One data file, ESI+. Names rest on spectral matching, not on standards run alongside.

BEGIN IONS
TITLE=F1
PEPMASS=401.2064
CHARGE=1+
401.2069 100 precursor
323.1747 41 C20H23N2O2+
383.1964 13 C22H27N2O4+
310.1431 12 C19H20NO3+
174.0910 4 C11H12NO+
280.1329 4 C18H18NO2+
384.2040 3
292.1325 3 C19H18NO2+
306.1480 2 C20H20NO2+
341.1787 2
END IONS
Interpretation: Ion C22H29N2O5+, likely [M+H]+ of C22H28N2O5; structure open. RT 3.7 min.

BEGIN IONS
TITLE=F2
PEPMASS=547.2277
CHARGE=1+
385.1750 100 C21H25N2O5+
547.2260 59 precursor
367.1646 20 C21H23N2O4+
368.1479 12 C21H22NO5+
353.1491 12 C20H21N2O4+
530.1998 6
515.2009 6 C26H31N2O9+
350.1376 5 C21H20NO4+
335.1372 5
325.1537 4 C19H21N2O3+
END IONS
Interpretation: Ion C27H35N2O10+, likely [M+H]+ of C27H34N2O10; structure open. RT 3.7 min.
Chance of each structure for C27H34N2O10 [M+H]+: 0.23 C=CC1C(OC2OC(CO)C(O)C(O)C2O)OC=C(C(=O)OC)C1CC1NCCc2c1[nH]c1ccc(O)cc21 | 0.77 other

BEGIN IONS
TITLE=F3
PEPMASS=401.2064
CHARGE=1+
401.2071 100 precursor
323.1747 52 C20H23N2O2+
383.1962 15 C22H27N2O4+
310.1432 12 C19H20NO3+
280.1324 5 C18H18NO2+
384.2038 3
174.0912 3 C11H12NO+
306.1488 3 C20H20NO2+
292.1327 2 C19H18NO2+
341.1788 2
END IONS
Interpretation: Ion C22H29N2O5+, likely [M+H]+ of C22H28N2O5; structure open. RT 3.7 min.

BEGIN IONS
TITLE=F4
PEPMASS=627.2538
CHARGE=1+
627.2534 100 precursor
609.2426 39 C33H38FN2O6S+
311.1745 17 C19H23N2O2+
303.0493 11 C15H11O7+
591.2272 2
624.5231 2
614.9691 2
320.1451 2
74.8753 1
211.9534 1
END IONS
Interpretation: Level 4: C33H39FN2O7S | [M+H]+. RT 3.7 min.

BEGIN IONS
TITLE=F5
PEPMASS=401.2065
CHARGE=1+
401.2070 100 precursor
323.1746 61 C20H23N2O2+
383.1963 15 C22H27N2O4+
310.1429 11 C19H20NO3+
280.1326 6 C18H18NO2+
306.1483 4 C20H20NO2+
384.2030 3
292.1321 3 C19H18NO2+
174.0910 3 C11H12NO+
383.1534 2
END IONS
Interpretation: Ion C22H29N2O5+, likely [M+H]+ of C22H28N2O5; structure open. RT 3.7 min.

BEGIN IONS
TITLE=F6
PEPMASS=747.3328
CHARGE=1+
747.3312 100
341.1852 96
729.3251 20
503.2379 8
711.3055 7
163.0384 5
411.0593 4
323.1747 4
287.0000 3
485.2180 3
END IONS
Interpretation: Not annotated. RT 3.7 min.

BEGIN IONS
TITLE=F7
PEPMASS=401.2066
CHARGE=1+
401.2068 100 precursor
323.1746 79 C20H23N2O2+
383.1969 17 C22H27N2O4+
310.1431 10 C19H20NO3+
280.1326 8 C18H18NO2+
306.1476 4 C20H20NO2+
384.2036 4
383.1540 3
174.0910 3
341.1793 3
END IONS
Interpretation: Ion C22H29N2O5+, likely [M+H]+ of C22H28N2O5; structure open. RT 3.7 min.

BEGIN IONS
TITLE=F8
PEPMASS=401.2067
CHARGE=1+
323.1747 100 C20H23N2O2+
401.2068 95 precursor
383.1958 20 C22H27N2O4+
280.1327 10 C18H18NO2+
306.1484 6 C20H20NO2+
310.1433 6 C19H20NO3+
383.1511 3
384.2034 2
174.0913 2
END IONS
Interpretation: Ion C22H29N2O5+, likely [M+H]+ of C22H28N2O5; structure open. RT 3.7 min.

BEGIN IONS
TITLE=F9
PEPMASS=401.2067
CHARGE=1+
323.1747 100 C20H23N2O2+
401.2066 73 precursor
383.1958 18 C22H27N2O4+
280.1328 10 C18H18NO2+
306.1483 5 C20H20NO2+
310.1431 3
END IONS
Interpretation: Ion C22H29N2O5+, likely [M+H]+ of C22H28N2O5; structure open. RT 3.8 min.

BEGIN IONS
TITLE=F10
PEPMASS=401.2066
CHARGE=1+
323.1747 100 C20H23N2O2+
401.2065 83 precursor
383.1958 18 C22H27N2O4+
280.1326 10 C18H18NO2+
174.0912 6 C11H12NO+
306.1483 6 C20H20NO2+
310.1424 3
END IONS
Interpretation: Ion C22H29N2O5+, likely [M+H]+ of C22H28N2O5; structure open. RT 3.8 min.

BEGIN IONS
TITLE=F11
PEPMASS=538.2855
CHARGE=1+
209.1533 100 C13H21O2+
191.1427 27 C13H19O+
115.0391 20 C5H7O3+
173.1324 20 C13H17+
133.0494 19 C5H9O4+
227.1634 19 C13H23O3+
133.1010 15 C10H13+
167.1431 14 C11H19O+
151.1117 13 C10H15O+
97.0286 13 C5H5O2+
END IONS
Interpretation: Ion C24H44NO12+, likely [M+NH4]+ of C24H40O12; structure open. RT 3.8 min.

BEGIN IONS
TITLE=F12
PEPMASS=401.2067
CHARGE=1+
323.1747 100 C20H23N2O2+
401.2065 86 precursor
383.1959 19 C22H27N2O4+
280.1325 11 C18H18NO2+
306.1482 6 C20H20NO2+
174.0911 2
END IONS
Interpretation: Ion C22H29N2O5+, likely [M+H]+ of C22H28N2O5; structure open. RT 3.8 min.

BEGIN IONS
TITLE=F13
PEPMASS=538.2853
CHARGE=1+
209.1532 100 C13H21O2+
115.0390 26 C5H7O3+
191.1426 24 C13H19O+
133.0492 22 C5H9O4+
133.1010 20 C10H13+
227.1633 19 C13H23O3+
173.1323 18 C13H17+
167.1429 14 C11H19O+
97.0286 12 C5H5O2+
151.1117 11 C10H15O+
END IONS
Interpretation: Ion C24H44NO12+, likely [M+NH4]+ of C24H40O12; structure open. RT 3.8 min.

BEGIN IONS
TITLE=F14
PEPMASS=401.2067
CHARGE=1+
323.1746 100 C20H23N2O2+
401.2063 80 precursor
383.1957 20 C22H27N2O4+
280.1327 10 C18H18NO2+
306.1482 6 C20H20NO2+
266.1167 2
END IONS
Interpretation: Ion C22H29N2O5+, likely [M+H]+ of C22H28N2O5; structure open. RT 3.8 min.

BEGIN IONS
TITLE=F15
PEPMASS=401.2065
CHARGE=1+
323.1745 100 C20H23N2O2+
401.2063 68 precursor
383.1956 18 C22H27N2O4+
280.1327 10 C18H18NO2+
306.1481 5 C20H20NO2+
END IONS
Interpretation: Ion C22H29N2O5+, likely [M+H]+ of C22H28N2O5; structure open. RT 3.8 min.

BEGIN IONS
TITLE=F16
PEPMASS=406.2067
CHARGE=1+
227.1272 100 C12H19O4+
209.1167 74 C12H17O3+
85.0652 47 C5H9O+
191.1062 43 C12H15O2+
167.1063 18 C10H15O2+
149.0959 12 C10H13O+
131.0854 10 C10H11+
163.1112 7 C11H15O+
85.0288 7 C4H5O2+
145.1009 6 C11H13+
END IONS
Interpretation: C18H28O9, seen as [M+NH4]+. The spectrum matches 12:4+3O fatty acyl hexoside, O=C(O)CC1CCC(=O)C1CC=CCCOC1OC(CO)C(O)C(O)C1O (MSI level 2). Regioisomers cannot be ruled out by MS2. RT 3.9 min.

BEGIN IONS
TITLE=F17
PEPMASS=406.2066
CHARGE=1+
227.1272 100 C12H19O4+
209.1168 72 C12H17O3+
85.0652 45 C5H9O+
191.1062 41 C12H15O2+
167.1063 14 C10H15O2+
149.0958 9 C10H13O+
131.0854 9 C10H11+
163.1113 6 C11H15O+
85.0288 5 C4H5O2+
145.1008 5 C11H13+
END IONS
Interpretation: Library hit: 12:4+3O fatty acyl hexoside; C18H28O9; [M+NH4]+; O=C(O)CC1CCC(=O)C1CC=CCCOC1OC(CO)C(O)C(O)C1O. Stereochemistry is not determined. RT 3.9 min.

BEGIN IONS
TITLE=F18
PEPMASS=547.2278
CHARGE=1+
367.1644 100 C21H23N2O4+
385.1748 91 C21H25N2O5+
547.2291 68 precursor
335.1372 25
284.1270 19 C17H18NO3+
265.1330 16 C17H17N2O+
529.2173 14 C27H33N2O9+
353.1482 12 C20H21N2O4+
350.1376 12 C21H20NO4+
325.1531 10
END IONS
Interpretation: Ion C27H35N2O10+, likely [M+H]+ of C27H34N2O10; structure open. RT 4.0 min.

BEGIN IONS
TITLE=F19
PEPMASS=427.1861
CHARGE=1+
427.1842 100 precursor
367.1648 17 C21H23N2O4+
386.2145 17
385.1732 12
160.0753 11 C10H10NO+
166.0860 8 C9H12NO2+
293.1277 7 C18H17N2O2+
335.1383 6 C20H19N2O3+
409.1746 5 C23H25N2O5+
325.1543 5 C19H21N2O3+
END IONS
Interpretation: Ion C23H27N2O6+, likely [M+H]+ of C23H26N2O6; structure open. RT 4.1 min.

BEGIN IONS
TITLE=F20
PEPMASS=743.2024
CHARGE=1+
303.0494 100 C15H11O7+
85.0288 15 C4H5O2+
71.0499 7 C4H7O+
383.1960 6
385.2103 6
129.0544 5 C6H9O3+
97.0287 4 C5H5O2+
127.0391 4 C6H7O3+
145.0496 3
339.1725 3
END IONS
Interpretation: Ion formula C32H39O20+; adduct and structure open. Likely class: Flavonoids. RT 4.1 min.

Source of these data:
Sample origin: Hedera canariensis
Mass spectrometer: Orbitrap Fusion
Material: stem
Setting: botanical garden, adult live plants
Data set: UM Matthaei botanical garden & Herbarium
Tags: Plant peptides
